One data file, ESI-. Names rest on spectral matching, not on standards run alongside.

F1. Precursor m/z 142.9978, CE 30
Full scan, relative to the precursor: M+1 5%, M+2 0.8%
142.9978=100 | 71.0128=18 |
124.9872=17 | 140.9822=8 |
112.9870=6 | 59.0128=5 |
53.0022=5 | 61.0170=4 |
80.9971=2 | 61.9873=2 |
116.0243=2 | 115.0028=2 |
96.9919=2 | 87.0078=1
Ion formula C5H3O5-; adduct and structure open. Eluted at 573 s.
Assigned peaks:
  53.0022 C3HO- (loss of C2H2O4)
  59.0128 C2H3O2- (loss of C3O3)
  71.0128 C3H3O2- (loss of C2O3)
  80.9971 C4HO2- (loss of CH2O3)
  87.0078 C3H3O3- (loss of C2O2)
  96.9919 C4HO3- (loss of CH2O2)
  112.9870 C4HO4- (loss of CH2O)
  115.0028 C4H3O4- (loss of CO)
  142.9978 precursor

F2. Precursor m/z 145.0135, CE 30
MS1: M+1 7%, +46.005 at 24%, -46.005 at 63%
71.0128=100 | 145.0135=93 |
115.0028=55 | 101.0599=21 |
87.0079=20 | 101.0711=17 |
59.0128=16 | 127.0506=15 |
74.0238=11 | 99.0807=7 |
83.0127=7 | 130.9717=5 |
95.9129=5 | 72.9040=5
Ion formula C5H5O5-; adduct and structure open. Eluted at 572 s.
Assigned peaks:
  59.0128 C2H3O2- (loss of C3H2O3)
  71.0128 C3H3O2- (loss of C2H2O3)
  83.0127 C4H3O2- (loss of CH2O3)
  87.0079 C3H3O3- (loss of C2H2O2)
  115.0028 C4H3O4- (loss of CH2O)
  145.0135 precursor

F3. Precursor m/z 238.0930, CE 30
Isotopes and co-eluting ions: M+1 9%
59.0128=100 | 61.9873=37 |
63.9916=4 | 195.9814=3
Ion formula C8H16NO7-; adduct and structure open. Eluted at 575 s.
Assigned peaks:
  59.0128 C2H3O2-

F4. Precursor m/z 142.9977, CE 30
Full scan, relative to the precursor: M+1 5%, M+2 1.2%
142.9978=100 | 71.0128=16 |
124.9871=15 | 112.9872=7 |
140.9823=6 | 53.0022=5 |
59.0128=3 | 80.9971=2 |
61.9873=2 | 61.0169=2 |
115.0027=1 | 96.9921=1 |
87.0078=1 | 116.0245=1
Ion formula C5H3O5-; adduct and structure open. Eluted at 584 s.
Assigned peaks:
  53.0022 C3HO- (loss of C2H2O4)
  59.0128 C2H3O2- (loss of C3O3)
  71.0128 C3H3O2- (loss of C2O3)
  80.9971 C4HO2- (loss of CH2O3)
  87.0078 C3H3O3- (loss of C2O2)
  96.9921 C4HO3- (loss of CH2O2)
  112.9872 C4HO4- (loss of CH2O)
  115.0027 C4H3O4- (loss of CO)
  142.9978 precursor

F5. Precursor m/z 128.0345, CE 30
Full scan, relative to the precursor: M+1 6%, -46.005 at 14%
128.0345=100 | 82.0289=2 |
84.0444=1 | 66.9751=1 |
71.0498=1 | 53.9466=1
Ion formula C5H6NO3-; adduct and structure open. Eluted at 572 s.
Assigned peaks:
  82.0289 C4H4NO- (loss of CH2O2)
  84.0444 C4H6NO- (loss of CO2)
  128.0345 precursor

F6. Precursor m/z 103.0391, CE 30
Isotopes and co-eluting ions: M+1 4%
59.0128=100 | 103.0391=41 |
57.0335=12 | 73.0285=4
Ion formula C4H7O3-; adduct and structure open. Eluted at 578 s.
Assigned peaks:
  57.0335 C3H5O- (loss of CH2O2)
  59.0128 C2H3O2- (loss of C2H4O)
  73.0285 C3H5O2- (loss of CH2O)
  103.0391 precursor

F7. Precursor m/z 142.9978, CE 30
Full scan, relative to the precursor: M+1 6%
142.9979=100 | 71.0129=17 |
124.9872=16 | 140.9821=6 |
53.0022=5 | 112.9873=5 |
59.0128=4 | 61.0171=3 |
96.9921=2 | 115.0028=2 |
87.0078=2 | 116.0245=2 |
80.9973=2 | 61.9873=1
Ion formula C5H3O5-; adduct and structure open. Eluted at 581 s.
Assigned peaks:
  53.0022 C3HO- (loss of C2H2O4)
  59.0128 C2H3O2- (loss of C3O3)
  71.0129 C3H3O2- (loss of C2O3)
  80.9973 C4HO2- (loss of CH2O3)
  87.0078 C3H3O3- (loss of C2O2)
  96.9921 C4HO3- (loss of CH2O2)
  112.9873 C4HO4- (loss of CH2O)
  115.0028 C4H3O4- (loss of CO)
  142.9979 precursor

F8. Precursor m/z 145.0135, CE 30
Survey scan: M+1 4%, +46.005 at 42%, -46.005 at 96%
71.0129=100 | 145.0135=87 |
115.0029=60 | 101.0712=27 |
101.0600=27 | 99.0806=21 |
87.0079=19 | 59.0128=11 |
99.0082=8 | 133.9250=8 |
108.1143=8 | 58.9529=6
Ion formula C5H5O5-; adduct and structure open. Eluted at 579 s.
Assigned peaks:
  59.0128 C2H3O2- (loss of C3H2O3)
  71.0129 C3H3O2- (loss of C2H2O3)
  87.0079 C3H3O3- (loss of C2H2O2)
  99.0082 C4H3O3- (loss of CH2O2)
  115.0029 C4H3O4- (loss of CH2O)
  145.0135 precursor

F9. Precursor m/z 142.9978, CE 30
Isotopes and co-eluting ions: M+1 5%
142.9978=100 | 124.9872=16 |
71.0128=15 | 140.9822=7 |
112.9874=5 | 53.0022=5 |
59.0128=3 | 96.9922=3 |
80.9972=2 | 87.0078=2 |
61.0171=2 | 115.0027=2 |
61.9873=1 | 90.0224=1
Ion formula C5H3O5-; adduct and structure open. Eluted at 591 s.
Assigned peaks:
  53.0022 C3HO- (loss of C2H2O4)
  59.0128 C2H3O2- (loss of C3O3)
  71.0128 C3H3O2- (loss of C2O3)
  80.9972 C4HO2- (loss of CH2O3)
  87.0078 C3H3O3- (loss of C2O2)
  96.9922 C4HO3- (loss of CH2O2)
  112.9874 C4HO4- (loss of CH2O)
  115.0027 C4H3O4- (loss of CO)
  142.9978 precursor

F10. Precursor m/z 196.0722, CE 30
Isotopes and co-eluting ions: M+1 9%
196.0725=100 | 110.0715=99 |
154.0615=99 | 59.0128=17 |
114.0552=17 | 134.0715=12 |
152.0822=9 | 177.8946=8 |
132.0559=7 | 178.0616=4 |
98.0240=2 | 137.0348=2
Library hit: N-Acetylhistidine; C8H11N3O3; [M-H]-; CC(=O)NC(Cc1cnc[nH]1)C(=O)O. Compound class: Carboxylic acids and derivatives. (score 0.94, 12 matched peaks). Eluted at 583 s.
Assigned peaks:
  59.0128 C2H3O2- acetate or sugar cross-ring ion
  98.0240 C4H4NO2- (loss of C4H6N2O)
  110.0715 C5H8N3- (loss of C3H2O3)
  132.0559 C7H6N3- (loss of CH2O2 + H2O)
  134.0715 C7H8N3- (loss of CH2O3)
  137.0348 C6H5N2O2- from *C(Cc1cnc[nH]1)C(=O)O
  152.0822 C7H10N3O- (loss of CO2)
  154.0615 C6H8N3O2- (loss of C2H2O)
  178.0616 C8H8N3O2- (loss of H2O)
  196.0725 precursor

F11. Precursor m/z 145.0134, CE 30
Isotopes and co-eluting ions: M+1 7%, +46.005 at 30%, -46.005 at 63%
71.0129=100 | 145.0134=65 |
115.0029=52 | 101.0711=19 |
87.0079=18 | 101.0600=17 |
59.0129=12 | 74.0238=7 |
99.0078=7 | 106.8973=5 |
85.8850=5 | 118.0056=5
Ion formula C5H5O5-; adduct and structure open. Eluted at 575 s.
Assigned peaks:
  59.0129 C2H3O2- (loss of C3H2O3)
  71.0129 C3H3O2- (loss of C2H2O3)
  87.0079 C3H3O3- (loss of C2H2O2)
  99.0078 C4H3O3- (loss of CH2O2)
  115.0029 C4H3O4- (loss of CH2O)
  145.0134 precursor

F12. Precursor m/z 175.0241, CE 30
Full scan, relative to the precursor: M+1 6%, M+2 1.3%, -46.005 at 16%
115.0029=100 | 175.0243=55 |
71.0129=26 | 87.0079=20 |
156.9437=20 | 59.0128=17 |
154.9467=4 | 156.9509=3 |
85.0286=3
Putatively Ascorbic acid (C6H8O6, [M-H]-): O=C1OC(C(O)CO)C(O)=C1O The isomer OCC(O)c1oc(O)c(O)c1O fits about as well. Belongs to Organoheterocyclic compounds > Dihydrofurans. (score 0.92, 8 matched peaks). Eluted at 586 s.
Assigned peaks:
  59.0128 C2H3O2-
  71.0129 C3H3O2-
  85.0286 C4H5O2- (loss of C2H2O4)
  87.0079 C3H3O3- (loss of C3H4O3)
  115.0029 C4H3O4- (loss of C2H4O2)
  175.0243 precursor

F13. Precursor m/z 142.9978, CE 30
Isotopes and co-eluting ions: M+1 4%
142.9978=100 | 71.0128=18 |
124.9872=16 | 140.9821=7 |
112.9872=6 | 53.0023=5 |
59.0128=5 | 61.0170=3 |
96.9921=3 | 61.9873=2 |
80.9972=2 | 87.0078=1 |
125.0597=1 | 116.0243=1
Ion formula C5H3O5-; adduct and structure open. Eluted at 577 s.
Assigned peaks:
  53.0023 C3HO- (loss of C2H2O4)
  59.0128 C2H3O2- (loss of C3O3)
  71.0128 C3H3O2- (loss of C2O3)
  80.9972 C4HO2- (loss of CH2O3)
  87.0078 C3H3O3- (loss of C2O2)
  96.9921 C4HO3- (loss of CH2O2)
  112.9872 C4HO4- (loss of CH2O)
  142.9978 precursor

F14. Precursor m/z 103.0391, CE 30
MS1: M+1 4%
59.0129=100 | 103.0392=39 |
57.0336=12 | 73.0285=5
Ion formula C4H7O3-; adduct and structure open. Eluted at 581 s.
Assigned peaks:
  57.0336 C3H5O- (loss of CH2O2)
  59.0129 C2H3O2- (loss of C2H4O)
  73.0285 C3H5O2- (loss of CH2O)
  103.0392 precursor

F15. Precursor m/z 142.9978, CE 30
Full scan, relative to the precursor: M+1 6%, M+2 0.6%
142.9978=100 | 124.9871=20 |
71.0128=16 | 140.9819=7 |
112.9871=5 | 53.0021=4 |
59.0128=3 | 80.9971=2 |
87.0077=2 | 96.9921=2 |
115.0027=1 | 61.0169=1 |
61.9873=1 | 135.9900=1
Ion formula C5H3O5-; adduct and structure open. Eluted at 588 s.
Assigned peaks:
  53.0021 C3HO- (loss of C2H2O4)
  59.0128 C2H3O2- (loss of C3O3)
  71.0128 C3H3O2- (loss of C2O3)
  80.9971 C4HO2- (loss of CH2O3)
  87.0077 C3H3O3- (loss of C2O2)
  96.9921 C4HO3- (loss of CH2O2)
  112.9871 C4HO4- (loss of CH2O)
  115.0027 C4H3O4- (loss of CO)
  142.9978 precursor

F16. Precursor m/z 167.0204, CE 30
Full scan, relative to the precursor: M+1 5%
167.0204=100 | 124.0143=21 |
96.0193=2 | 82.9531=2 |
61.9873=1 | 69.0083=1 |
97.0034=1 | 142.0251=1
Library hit: Uric acid; C5H4N4O3; [M-H]-; O=c1[nH]c(=O)c2[nH]c(=O)[nH]c2[nH]1. Belongs to Imidazopyrimidines. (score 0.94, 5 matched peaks). Eluted at 573 s.
Assigned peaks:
  69.0083 C2HN2O- (loss of C3H2N2O2)
  96.0193 C3H2N3O- (loss of C2HNO2)
  97.0034 C3HN2O2- (loss of C2H2N2O)
  124.0143 C4H2N3O2- (loss of HNCO)
  167.0204 precursor

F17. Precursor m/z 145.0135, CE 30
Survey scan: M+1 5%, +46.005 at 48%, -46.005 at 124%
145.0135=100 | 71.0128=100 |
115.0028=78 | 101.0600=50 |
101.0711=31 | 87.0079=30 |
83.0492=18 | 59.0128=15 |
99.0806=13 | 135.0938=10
Ion formula C5H5O5-; adduct and structure open. Eluted at 582 s.
Assigned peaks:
  59.0128 C2H3O2- (loss of C3H2O3)
  71.0128 C3H3O2- (loss of C2H2O3)
  87.0079 C3H3O3- (loss of C2H2O2)
  115.0028 C4H3O4- (loss of CH2O)
  145.0135 precursor

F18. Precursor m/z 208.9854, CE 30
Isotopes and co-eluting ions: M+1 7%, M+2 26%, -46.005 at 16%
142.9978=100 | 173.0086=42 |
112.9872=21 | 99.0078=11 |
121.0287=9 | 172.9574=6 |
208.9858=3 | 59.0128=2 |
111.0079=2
Ion formula C6H6ClO6-; adduct and structure open. Eluted at 573 s.
Assigned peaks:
  99.0078 C4H3O3-
  112.9872 C4HO4- (loss of C2H5ClO2)
  142.9978 C5H3O5- (loss of CH3ClO)
  173.0086 C6H5O6- (loss of HCl)
  208.9858 precursor

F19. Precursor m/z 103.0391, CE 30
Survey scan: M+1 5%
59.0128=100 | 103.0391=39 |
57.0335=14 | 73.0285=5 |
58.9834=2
Ion formula C4H7O3-; adduct and structure open. Eluted at 574 s.
Assigned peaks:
  57.0335 C3H5O- (loss of CH2O2)
  59.0128 C2H3O2- (loss of C2H4O)
  73.0285 C3H5O2- (loss of CH2O)
  103.0391 precursor

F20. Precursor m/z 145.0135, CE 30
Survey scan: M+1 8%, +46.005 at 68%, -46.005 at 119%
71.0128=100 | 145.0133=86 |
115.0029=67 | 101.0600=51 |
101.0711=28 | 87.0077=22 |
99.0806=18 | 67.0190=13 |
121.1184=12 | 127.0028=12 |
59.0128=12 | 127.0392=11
Ion formula C5H5O5-; adduct and structure open. Eluted at 586 s.
Assigned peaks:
  59.0128 C2H3O2- (loss of C3H2O3)
  67.0190 C4H3O- (loss of CH2O4)
  71.0128 C3H3O2- (loss of C2H2O3)
  87.0077 C3H3O3- (loss of C2H2O2)
  115.0029 C4H3O4- (loss of CH2O)
  127.0028 C5H3O4- (loss of H2O)
  145.0133 precursor

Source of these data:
Source: Mus musculus
Instrument: Thermo Q Exactive HF-X Orbitrap
Study design: Liver-specific Pptc7 knockout (AAV8-Cre in Pptc7-flox mice) was compared with control vector mice under fed or 18 h fasting conditions. The study profiles liver metabolites to explore metabolic changes from Pptc7 loss. All knockout samples are fasted and all wild-type samples are fed.
Material: Liver
Method: HILIC negative mode
Genotype: hepatic Pptc7 knockout
Extract: acetonitrile/methanol/water 4/4/2
Treatment: fasting 18 h
Title: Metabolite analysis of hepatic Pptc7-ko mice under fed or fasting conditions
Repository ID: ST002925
